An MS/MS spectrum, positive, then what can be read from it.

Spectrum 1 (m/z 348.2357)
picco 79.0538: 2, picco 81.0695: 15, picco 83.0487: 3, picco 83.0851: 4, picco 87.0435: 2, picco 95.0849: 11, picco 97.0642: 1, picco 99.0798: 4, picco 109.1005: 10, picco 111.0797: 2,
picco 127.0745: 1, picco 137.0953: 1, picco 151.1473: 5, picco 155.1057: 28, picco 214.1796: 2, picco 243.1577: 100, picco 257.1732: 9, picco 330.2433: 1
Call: Composition C17H34NO6+; not identified further. tR 596 s.
Annotated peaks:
  257.1732 C14H25O4+ loss of C3H9NO2
  243.1577 C13H23O4+
  155.1057 C9H15O2+
  151.1473 C11H19+
  109.1005 C8H13+
  95.0849 C7H11+
  83.0851 C6H11+
  81.0695 C6H9+

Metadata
Source given for the study: environmental samples
MS platform: Q Exactive
Preparation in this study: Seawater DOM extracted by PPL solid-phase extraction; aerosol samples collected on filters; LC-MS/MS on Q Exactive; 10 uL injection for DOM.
Bloom: 2
Time: time point B
Material: sea spray aerosol
Setting: BEAST 2018 mesocosm experiment
Dataset: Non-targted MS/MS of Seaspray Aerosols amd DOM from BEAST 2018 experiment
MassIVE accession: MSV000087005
